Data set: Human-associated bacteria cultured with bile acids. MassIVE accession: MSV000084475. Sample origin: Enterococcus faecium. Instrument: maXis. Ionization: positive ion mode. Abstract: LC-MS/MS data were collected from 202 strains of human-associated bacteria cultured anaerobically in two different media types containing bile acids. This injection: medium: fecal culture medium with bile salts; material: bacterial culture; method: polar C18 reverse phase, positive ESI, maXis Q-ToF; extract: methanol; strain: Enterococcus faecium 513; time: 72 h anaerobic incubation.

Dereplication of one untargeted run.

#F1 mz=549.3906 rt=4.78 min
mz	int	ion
82.949	3
91.053	3
111.078	3
112.075	46	C6H10NO+
113.078	3
115.087	8	C5H11N2O+
116.067	5
129.101	16
157.099	5
159.115	3
163.144	3
175.108	100	C7H15N2O3+
175.146	4
176.110	10
185.135	3
201.161	3
203.140	3
212.149	2
216.184	3
225.168	3
229.159	3
229.197	3
245.183	3
253.198	3
255.220	3
297.220	5
321.260	17
322.261	8
323.268	3
339.268	23	C24H35O+
340.275	9
495.362	8
513.369	30	C31H49N2O4+ (loss of 2 H2O)
514.371	11
515.368	3
531.377	6	C31H51N2O5+ (loss of H2O)
Identity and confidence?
C31H53N2O6+; most likely C31H52N2O6 as [M+H]+. No structure assigned. Class: Steroids and steroid derivatives. Estimated probability 0.95.
Candidates for C31H52N2O6 [M+H]+, with the chance of each: CC(=O)NC(CCCNC(=O)CCC(C)C1CCC2C3CCC4CC(O)CCC4(C)C3CC(O)C12C)C(=O)O 17% | CC(=O)NC(CCCNC(=O)CCC(C)C1CCC2C3C(O)CC4CC(O)CCC4(C)C3CCC12C)C(=O)O 14% | CC(=O)NCCCC(NC(=O)CCC(C)C1CCC2C3CCC4CC(O)CCC4(C)C3CC(O)C12C)C(=O)O (in silico) 11% | CC(=O)NC(CCCNC(=O)CCC(C)C1CCC2C3CC(O)C4CC(O)CCC4(C)C3CCC12C)C(=O)O 9% | not listed 49%

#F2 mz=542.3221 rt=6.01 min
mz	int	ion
82.077	1
86.096	6	C5H12N+
95.085	2
98.105	2
104.107	63	C5H14NO+
105.110	6
124.133	2
125.000	2
137.098	1
146.981	38	C2H5NaO4P+
148.123	1
164.993	2
176.993	3
184.075	3
210.966	1
221.021	2
236.978	2
240.098	2
280.150	1
337.204	2
337.273	19	C21H37O3+
338.286	5
343.088	1
357.269	1
359.253	3
360.979	2
437.261	1
439.220	3
465.259	1
473.195	3
483.249	100	C23H41NaO7P+ (loss of C3H9N)
484.255	26
485.254	8
502.253	1
503.339	1
542.323	8	precursor
What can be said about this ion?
The ion is C26H50NNaO7P+. Class: Glycerophospholipids. Estimated probability 0.99.

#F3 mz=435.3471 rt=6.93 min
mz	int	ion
81.067	14
95.086	17	C7H11+
121.100	28	C9H13+
123.118	14	C9H15+
133.100	18
135.116	16	C10H15+
147.117	24	C11H15+
149.136	16
153.089	14
161.133	34	C12H17+
163.072	10
163.149	33	C12H19+
177.163	11	C13H21+
181.120	14
189.138	11
193.122	16	C12H17O2+
201.163	23	C15H21+
211.149	12	C16H19+
213.162	15
215.177	25
221.153	28	C14H21O2+
231.179	11
235.171	13
243.212	10
245.113	11
247.171	12
257.189	13
261.186	20	C17H25O2+
263.193	17
291.232	17	C19H31O2+
340.271	14
357.279	100	C24H37O2+ (loss of C3H10O2)
358.279	22
359.285	12
399.320	30
400.335	13
Identity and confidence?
The ion is C27H47O4+. Class: Steroids and steroid derivatives. Estimated probability 0.99.

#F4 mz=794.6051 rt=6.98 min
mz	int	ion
123.113	8
127.073	7
184.072	12	C5H15NO4P+
185.072	8
191.899	7
191.985	8
216.923	7
228.894	7
250.182	7
254.879	8
280.193	7
294.140	8
305.138	11
329.239	8
381.206	10	C24H29O4+
397.295	9
413.161	11
454.244	10
458.836	10
494.220	8
500.970	10
524.806	8
529.140	8
539.156	7
581.730	7
613.308	9
651.009	7
652.381	9
653.447	8
667.410	10
679.186	7
738.544	25	C42H77NO7P+ (loss of C4H8)
740.000	8
754.969	9
792.549	11
794.616	100
Which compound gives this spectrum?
ether phosphatidylcholine; PC O-38:5; C46H84NO7P; [M+H]+.
